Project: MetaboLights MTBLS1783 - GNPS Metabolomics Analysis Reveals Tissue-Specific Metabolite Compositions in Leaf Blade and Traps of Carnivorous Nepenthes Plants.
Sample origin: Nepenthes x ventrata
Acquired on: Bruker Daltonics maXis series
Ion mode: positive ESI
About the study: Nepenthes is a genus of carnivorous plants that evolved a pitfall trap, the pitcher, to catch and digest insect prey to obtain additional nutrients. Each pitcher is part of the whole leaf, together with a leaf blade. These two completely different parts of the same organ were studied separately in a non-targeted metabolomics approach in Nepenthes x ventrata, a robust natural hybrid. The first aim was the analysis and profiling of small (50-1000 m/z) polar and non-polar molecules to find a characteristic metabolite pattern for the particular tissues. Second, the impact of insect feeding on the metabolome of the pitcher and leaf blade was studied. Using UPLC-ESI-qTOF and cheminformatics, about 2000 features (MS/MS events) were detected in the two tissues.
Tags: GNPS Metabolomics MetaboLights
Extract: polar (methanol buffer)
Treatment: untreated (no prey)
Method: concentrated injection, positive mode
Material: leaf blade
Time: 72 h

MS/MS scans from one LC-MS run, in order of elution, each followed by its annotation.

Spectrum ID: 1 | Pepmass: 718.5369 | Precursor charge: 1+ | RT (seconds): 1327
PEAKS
577.5209(999) C37H69O4+
718.5414(268) precursor
109.1018(263) C8H13+
578.5171(263)
83.0855(234) C6H11+
97.1010(234) C7H13+
184.0694(205)
81.0700(198) C6H9+
95.0838(156)
85.0994(148)
-> The ion is C39H77NO8P+. Class: Glycerophospholipids. (p = 0.99)

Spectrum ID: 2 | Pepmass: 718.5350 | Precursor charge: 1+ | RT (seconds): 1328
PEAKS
577.5193(999) C37H69O4+
85.1007(385) C6H13+
578.5240(266)
135.1172(194) C10H15+
184.0741(188)
718.5438(160) precursor
265.2505(131) C18H33O+
71.0850(128) C5H11+
97.1005(108) C7H13+
121.1005(108) C9H13+
-> The ion is C39H77NO8P+. Class: Glycerophospholipids. (p = 0.99)

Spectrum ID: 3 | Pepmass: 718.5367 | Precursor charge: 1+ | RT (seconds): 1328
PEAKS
577.5200(999) C37H69O4+
578.5195(440)
71.0841(267) C5H11+
85.0994(216)
95.0847(210) C7H11+
83.0851(208) C6H11+
718.5378(203) precursor
265.2527(188) C18H33O+
109.0996(181)
184.0735(151) C5H15NO4P+
-> The ion is C39H77NO8P+. Class: Glycerophospholipids. (p = 0.99)

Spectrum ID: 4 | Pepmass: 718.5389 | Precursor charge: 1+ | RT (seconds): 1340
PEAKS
577.5194(999) C37H69O4+
578.5224(645) C33H73NO4P+
718.5368(330) precursor
109.1013(289) C8H13+
184.0731(285) C5H15NO4P+
239.2347(213) C16H31O+
95.0844(193) C7H11+
308.2936(154) C20H38NO+
313.2763(145) C22H35N+•
97.0989(143)
-> The ion is C39H77NO8P+. Class: Glycerophospholipids. (p = 0.96)

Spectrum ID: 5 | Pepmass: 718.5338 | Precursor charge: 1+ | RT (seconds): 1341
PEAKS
577.5174(999) C37H69O4+
718.5343(320) precursor
578.5230(290)
184.0729(289) C5H15NO4P+
123.1171(217) C9H15+
109.0998(193) C8H13+
579.5262(182)
239.2415(169)
83.0853(163) C6H11+
265.2530(160) C18H33O+
-> The ion is C39H77NO8P+. Class: Glycerophospholipids. (p = 0.99)

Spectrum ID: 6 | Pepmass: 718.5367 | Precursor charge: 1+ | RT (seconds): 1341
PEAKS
577.5151(999) C37H69O4+
578.5253(392) C33H73NO4P+
121.0976(197)
718.5386(177) precursor
184.0718(175) C5H15NO4P+
123.1156(139) C9H15+
109.1023(138)
135.1162(119) C10H15+
125.1313(109) C9H17+
313.2703(94)
-> The ion is C39H77NO8P+. Class: Glycerophospholipids. (p = 0.99)

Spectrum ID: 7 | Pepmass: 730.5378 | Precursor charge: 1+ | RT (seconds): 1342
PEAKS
184.0733(999) C5H15NO4P+
185.0760(189)
730.5461(163)
169.1583(125) C11H21O+
184.1121(99) C13H14N+
185.1044(96)
167.1230(93)
186.1724(80)
146.0802(77) C6H12NO3+
484.2022(75)
-> [M+H]+ of PC 32:2, C40H76NO8P (rule-based lipid annotation).

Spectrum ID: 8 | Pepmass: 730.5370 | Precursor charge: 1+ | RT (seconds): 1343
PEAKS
184.0733(999) C5H15NO4P+
185.0772(272)
184.0957(216) C9H14NO3+
730.5343(122) precursor
184.0190(117)
98.9882(112)
615.8645(97)
121.0986(87)
157.9432(80)
240.1004(73)
-> phosphatidylcholine; PC 32:2; C40H76NO8P; [M+H]+.

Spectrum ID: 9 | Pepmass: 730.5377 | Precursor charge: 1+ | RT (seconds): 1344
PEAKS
184.0726(999) C5H15NO4P+
730.5283(193) precursor
163.8121(134)
185.0794(109) C9H13O4+
241.0705(92)
235.0033(71)
184.1183(63)
186.0933(52)
630.8770(52)
86.0983(50)
-> [M+H]+ of PC 32:2, C40H76NO8P (rule-based lipid annotation).

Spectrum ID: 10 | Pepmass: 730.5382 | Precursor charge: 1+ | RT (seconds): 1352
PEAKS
184.0729(999) C5H15NO4P+
185.0770(187)
86.0964(141) C5H12N+
89.0594(95)
125.0970(73)
155.1312(70)
131.8640(64)
113.0944(62)
404.2650(62)
264.2585(60)
-> [M+H]+ of PC 32:2, C40H76NO8P (rule-based lipid annotation).

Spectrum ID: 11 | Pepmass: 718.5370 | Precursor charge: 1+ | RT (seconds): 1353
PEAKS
577.5187(999) C37H69O4+
578.5200(391)
83.0866(326) C6H11+
111.1150(236)
718.5350(224) precursor
109.1025(212)
85.1002(208) C6H13+
239.2381(206) C16H31O+
95.0852(191) C7H11+
184.0754(167) C12H10NO+
-> The ion is C39H77NO8P+. Class: Glycerophospholipids. (p = 0.99)

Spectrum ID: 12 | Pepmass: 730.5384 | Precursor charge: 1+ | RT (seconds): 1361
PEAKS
184.0725(999) C5H15NO4P+
185.0720(123)
730.5349(102) precursor
125.1416(85)
134.1081(73)
485.1130(73)
181.1217(65) C11H17O2+
489.3568(61)
184.9300(46)
490.3674(43) C26H53NO5P+
-> Lipid: PC 32:2 (C40H76NO8P, [M+H]+). Sum composition; the individual chains are not resolved.

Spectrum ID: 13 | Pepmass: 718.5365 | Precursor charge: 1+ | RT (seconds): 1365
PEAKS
577.5186(999) C37H69O4+
95.0854(411) C7H11+
578.5206(279)
718.5355(215) precursor
109.0999(163) C8H13+
81.0697(147) C6H9+
184.0719(119) C5H15NO4P+
313.2762(119) C22H35N+•
71.0843(102) C5H11+
151.1467(88) C11H19+
-> The ion is C39H77NO8P+. Class: Glycerophospholipids. (p = 1.00)

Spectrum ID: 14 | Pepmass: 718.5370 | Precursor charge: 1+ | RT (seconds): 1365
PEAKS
577.5167(999) C37H69O4+
578.5182(879)
718.5410(400) precursor
135.1154(307) C10H15+
265.2525(233) C18H33O+
85.1004(206) C6H13+
151.1476(197) C11H19+
81.0688(192) C6H9+
165.1662(188)
95.0829(174)
-> The ion is C39H77NO8P+. Class: Glycerophospholipids. (p = 0.99)

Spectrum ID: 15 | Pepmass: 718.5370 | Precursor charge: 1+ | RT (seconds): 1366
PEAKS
577.5203(999) C37H69O4+
578.5236(564) C33H73NO4P+
718.5435(421) precursor
95.0858(322) C7H11+
109.1005(207) C8H13+
71.0854(179) C5H11+
81.0702(175) C6H9+
98.1036(143)
184.0715(129) C5H15NO4P+
313.2790(129)
-> The ion is C39H77NO8P+. Class: Glycerophospholipids. (p = 0.98)

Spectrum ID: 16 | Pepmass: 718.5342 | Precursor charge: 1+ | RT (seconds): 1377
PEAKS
577.5202(999) C37H69O4+
95.0848(284) C7H11+
578.5162(133)
97.1015(131) C7H13+
71.0846(126) C5H11+
339.2882(122) C21H39O3+
83.0874(116)
135.1167(106) C10H15+
308.2876(104)
109.0997(97) C8H13+
-> The ion is C39H77NO8P+. Class: Glycerophospholipids. (p = 0.99)

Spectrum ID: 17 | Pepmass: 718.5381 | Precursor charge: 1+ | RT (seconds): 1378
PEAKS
577.5185(999) C37H69O4+
109.1012(392) C8H13+
578.5240(317)
718.5381(261) precursor
71.0849(213) C5H11+
57.0686(194) C4H9+
265.2497(182)
83.0852(170) C6H11+
184.0739(167)
121.1029(165)
-> The ion is C39H77NO8P+. Class: Glycerophospholipids. (p = 0.99)

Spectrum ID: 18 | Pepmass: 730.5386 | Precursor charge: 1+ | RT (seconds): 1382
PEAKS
184.0737(999) C5H15NO4P+
730.5327(160) precursor
185.0775(148)
110.1057(65)
86.1056(60)
570.5085(55) C34H68NO5+
99.0794(51) C6H11O+
415.2228(51) C21H36O6P+
316.2943(43)
86.0945(39)
-> PC 32:2, C40H76NO8P, [M+H]+; phosphatidylcholine by its class-specific fragments.

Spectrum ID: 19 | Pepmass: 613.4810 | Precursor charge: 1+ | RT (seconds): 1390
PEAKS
613.4835(999) precursor
95.0855(192) C7H11+
109.1010(165) C8H13+
81.0694(135) C6H9+
121.1017(135) C9H13+
133.1009(86) C10H13+
161.1329(82) C12H17+
107.0850(82) C8H11+
93.0690(76) C7H9+
147.1172(72) C11H15+
-> Ion C39H65O5+, likely [M+H]+ of C39H64O5; structure open. Class: Glycerolipids. (p = 0.93)

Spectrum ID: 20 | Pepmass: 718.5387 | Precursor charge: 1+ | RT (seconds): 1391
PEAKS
577.5160(999) C37H69O4+
718.5458(485)
95.0845(449) C7H11+
109.0993(361)
97.1002(285) C7H13+
578.5219(247)
184.0742(234)
81.0681(219)
83.0874(206)
57.0704(191) C4H9+
-> The ion is C39H77NO8P+. Class: Glycerophospholipids. (p = 0.96)

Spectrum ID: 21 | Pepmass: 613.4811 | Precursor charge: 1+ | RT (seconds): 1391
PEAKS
613.4844(999) precursor
95.0848(203) C7H11+
109.1007(156) C8H13+
81.0698(138) C6H9+
135.1167(127) C10H15+
93.0697(124) C7H9+
161.1326(121) C12H17+
121.1005(118) C9H13+
159.1173(110) C12H15+
147.1166(109) C11H15+
-> Ion C39H65O5+, likely [M+H]+ of C39H64O5; structure open. Class: Glycerolipids. (p = 0.94)

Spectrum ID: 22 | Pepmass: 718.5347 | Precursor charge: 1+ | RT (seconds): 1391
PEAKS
577.5187(999) C37H69O4+
578.5236(455)
184.0722(373) C5H15NO4P+
718.5435(361) precursor
95.0845(270) C7H11+
579.5312(228) C37H71O4+
85.1008(195) C6H13+
123.1176(194) C9H15+
83.0849(155) C6H11+
97.1015(151) C7H13+
-> The ion is C39H77NO8P+. Class: Glycerophospholipids. (p = 0.98)

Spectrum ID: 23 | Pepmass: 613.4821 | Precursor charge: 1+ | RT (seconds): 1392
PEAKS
613.4843(999) precursor
95.0849(218) C7H11+
109.1003(160) C8H13+
133.1009(145) C10H13+
135.1157(145) C10H15+
121.1014(130) C9H13+
81.0692(126) C6H9+
123.1167(113) C9H15+
147.1169(107) C11H15+
159.1176(105) C12H15+
-> Ion C39H65O5+, likely [M+H]+ of C39H64O5; structure open. Class: Glycerolipids. (p = 0.94)

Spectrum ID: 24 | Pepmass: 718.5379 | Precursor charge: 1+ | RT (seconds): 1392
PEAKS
577.5210(999) C37H69O4+
578.5238(260)
109.1029(247)
71.0858(209) C5H11+
718.5375(198) precursor
57.0701(155) C4H9+
125.1352(152)
81.0684(140) C6H9+
184.0786(140)
121.1016(127) C9H13+
-> The ion is C39H77NO8P+. Class: Glycerophospholipids. (p = 0.99)

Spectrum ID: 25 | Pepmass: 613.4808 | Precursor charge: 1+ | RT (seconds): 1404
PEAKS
613.4843(999) precursor
93.0699(241) C7H9+
95.0842(187) C7H11+
81.0692(173) C6H9+
109.1013(153) C8H13+
119.0847(145) C9H11+
123.1175(143) C9H15+
147.1171(125) C11H15+
259.2061(113) C18H27O+
133.1003(105) C10H13+
-> Ion C39H65O5+, likely [M+H]+ of C39H64O5; structure open. Class: Glycerolipids. (p = 0.93)

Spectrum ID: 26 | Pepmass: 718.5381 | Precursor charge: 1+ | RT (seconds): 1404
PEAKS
577.5187(999) C37H69O4+
578.5206(423)
71.0852(300) C5H11+
718.5455(275)
239.2388(266)
579.5272(224)
109.1013(212) C8H13+
83.0845(199) C6H11+
121.1002(192) C9H13+
99.1182(179)
-> The ion is C39H77NO8P+. Class: Glycerophospholipids. (p = 0.98)

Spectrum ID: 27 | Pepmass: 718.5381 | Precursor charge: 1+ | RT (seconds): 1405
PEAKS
577.5191(999) C37H69O4+
578.5255(880) C33H73NO4P+
718.5458(432)
184.0756(312) C12H10NO+
95.0870(310)
81.0706(299) C6H9+
149.1300(277)
85.0998(250) C6H13+
109.0998(230) C8H13+
83.0855(226) C6H11+
-> The ion is C39H77NO8P+. Class: Glycerophospholipids. (p = 0.98)

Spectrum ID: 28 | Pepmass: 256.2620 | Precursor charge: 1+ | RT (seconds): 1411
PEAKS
256.2636(999) precursor
88.0756(158) C4H10NO+
57.0700(131) C4H9+
55.0534(47) C4H7+
58.0740(39)
83.0869(39)
102.0898(37) C5H12NO+
100.0778(37)
74.0578(30)
86.0604(26) C4H8NO+
-> Ion C16H34NO+, likely [M+H]+ of C16H33NO; structure open. (p = 0.92)

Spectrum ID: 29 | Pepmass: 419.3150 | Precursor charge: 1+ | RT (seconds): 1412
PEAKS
149.0232(999) C8H5O3+
71.0849(290) C5H11+
57.0708(124) C4H9+
169.1959(92) C12H25+
85.1076(78)
96.0885(68)
71.0724(65)
93.0690(65) C7H9+
86.1026(59)
67.0541(50) C5H7+
-> Ion C26H43O4+, likely [M+H]+ of C26H42O4; structure open. Class: Benzene and substituted derivatives. (p = 0.77).
Ranked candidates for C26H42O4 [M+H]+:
  28% Diisononyl phthalate, CC(C)CCCCCCOC(=O)c1ccccc1C(=O)OCCCCCCC(C)C
  8% Octyl decyl phthalate, CCCCCCCCCCOC(=O)c1ccccc1C(=O)OCCCCCCCC
  7% bis(2,6-dimethylheptyl) benzene-1,2-dicarboxylate, CC(C)CCCC(C)COC(=O)c1ccccc1C(=O)OCC(C)CCCC(C)C
  4% bis(2,4-dimethylheptyl) benzene-1,2-dicarboxylate, CCCC(C)CC(C)COC(=O)c1ccccc1C(=O)OCC(C)CC(C)CCC
  4% CCCC(C)(C)CCCOC(=O)c1ccccc1C(=O)OCCCC(C)CC(C)C
  49% other

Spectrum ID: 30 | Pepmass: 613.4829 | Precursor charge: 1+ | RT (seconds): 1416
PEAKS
613.4868(999) precursor
95.0849(332) C7H11+
105.0694(277) C8H9+
81.0694(263) C6H9+
109.1003(229) C8H13+
147.1172(187) C11H15+
107.0841(180) C8H11+
135.1149(159)
161.1330(152) C12H17+
83.0843(135) C6H11+
-> [M+H]+ of C39H64O5. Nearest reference: DG 36:6; the fit is partial. Belongs to diacylglycerol.

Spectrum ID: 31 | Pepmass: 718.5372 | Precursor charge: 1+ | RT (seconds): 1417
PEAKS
577.5211(999) C37H69O4+
578.5217(507) C33H73NO4P+
95.0860(263) C7H11+
81.0696(245) C6H9+
239.2376(234) C16H31O+
184.0721(219) C5H15NO4P+
71.0841(215) C5H11+
718.5398(196) precursor
83.0847(190) C6H11+
97.1001(185) C7H13+
-> The ion is C39H77NO8P+. Class: Glycerophospholipids. (p = 0.99)

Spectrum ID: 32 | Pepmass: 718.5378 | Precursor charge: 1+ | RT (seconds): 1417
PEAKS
577.5189(999) C37H69O4+
95.0849(466) C7H11+
578.5201(330)
718.5369(302) precursor
57.0694(225) C4H9+
71.0858(197) C5H11+
109.1041(168)
184.0757(168) C12H10NO+
83.0855(155) C6H11+
81.0688(132) C6H9+
-> The ion is C39H77NO8P+. Class: Glycerophospholipids. (p = 0.99)

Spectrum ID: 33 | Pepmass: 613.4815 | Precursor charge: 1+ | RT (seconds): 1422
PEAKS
613.4838(999) precursor
95.0860(287) C7H11+
121.1006(222) C9H13+
93.0696(197) C7H9+
109.1010(195) C8H13+
261.2207(178) C18H29O+
119.0860(157) C9H11+
145.0991(152)
83.0840(147) C6H11+
81.0698(140) C6H9+
-> Ion C39H65O5+, likely [M+H]+ of C39H64O5; structure open. Class: Glycerolipids. (p = 0.93)

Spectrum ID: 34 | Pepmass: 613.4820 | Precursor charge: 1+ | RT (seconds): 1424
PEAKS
613.4841(999) precursor
109.1018(203) C8H13+
123.1180(195)
95.0863(192) C7H11+
147.1169(192) C11H15+
121.1010(180) C9H13+
145.1001(154) C11H13+
119.0840(152) C9H11+
131.0874(152)
133.1020(147) C10H13+
-> Ion C39H65O5+, likely [M+H]+ of C39H64O5; structure open. Class: Glycerolipids. (p = 0.92)

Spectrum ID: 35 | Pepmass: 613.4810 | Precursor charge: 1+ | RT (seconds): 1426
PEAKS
613.4814(999) precursor
95.0856(330) C7H11+
107.0850(178) C8H11+
81.0704(172) C6H9+
109.1016(166) C8H13+
147.1167(158) C11H15+
135.1163(134) C10H15+
119.0854(119) C9H11+
163.1485(119) C12H19+
93.0690(119) C7H9+
-> Ion C39H65O5+, likely [M+H]+ of C39H64O5; structure open. Class: Glycerolipids. (p = 0.93)

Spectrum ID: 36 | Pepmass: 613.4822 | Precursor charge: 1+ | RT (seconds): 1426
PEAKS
613.4843(999) precursor
95.0849(259) C7H11+
109.1017(206) C8H13+
119.0850(174) C9H11+
187.1499(158)
147.1170(147) C11H15+
123.1167(140) C9H15+
135.1164(139) C10H15+
81.0696(138) C6H9+
133.0999(119) C10H13+
-> Ion C39H65O5+, likely [M+H]+ of C39H64O5; structure open. Class: Glycerolipids. (p = 0.93)

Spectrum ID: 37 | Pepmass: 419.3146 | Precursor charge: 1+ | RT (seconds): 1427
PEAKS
149.0229(999) C8H5O3+
127.1474(247) C9H19+
71.0862(207) C5H11+
57.0688(198) C4H9+
85.0996(196)
81.0709(96) C6H9+
150.0276(82)
247.0876(82)
110.1013(79)
79.0119(77)
-> The ion is C26H43O4+. Class: Benzene and substituted derivatives. (p = 0.96).
Ranked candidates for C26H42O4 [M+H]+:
  7% Diisononyl phthalate, CC(C)CCCCCCOC(=O)c1ccccc1C(=O)OCCCCCCC(C)C
  5% Maxacalcitol, C=C1C(=CC=C2CCCC3(C)C2CCC3C(C)OCCC(C)(C)O)CC(O)CC1O
  4% Octyl decyl phthalate, CCCCCCCCCCOC(=O)c1ccccc1C(=O)OCCCCCCCC
  84% other

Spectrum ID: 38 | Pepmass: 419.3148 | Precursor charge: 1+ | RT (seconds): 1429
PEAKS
149.0228(999) C8H5O3+
71.0856(155) C5H11+
71.0999(111)
315.0219(105)
61.0692(102)
81.0689(94) C6H9+
216.0458(92)
127.0406(91)
121.0315(87)
219.0070(87)
-> The ion is C26H43O4+. Class: Benzene and substituted derivatives. (p = 0.99).
Ranked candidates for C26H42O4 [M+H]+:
  21% Diisononyl phthalate, CC(C)CCCCCCOC(=O)c1ccccc1C(=O)OCCCCCCC(C)C
  5% Octyl decyl phthalate, CCCCCCCCCCOC(=O)c1ccccc1C(=O)OCCCCCCCC
  3% bis(4,6-dimethylheptyl) benzene-1,2-dicarboxylate, CC(C)CC(C)CCCOC(=O)c1ccccc1C(=O)OCCCC(C)CC(C)C
  71% other
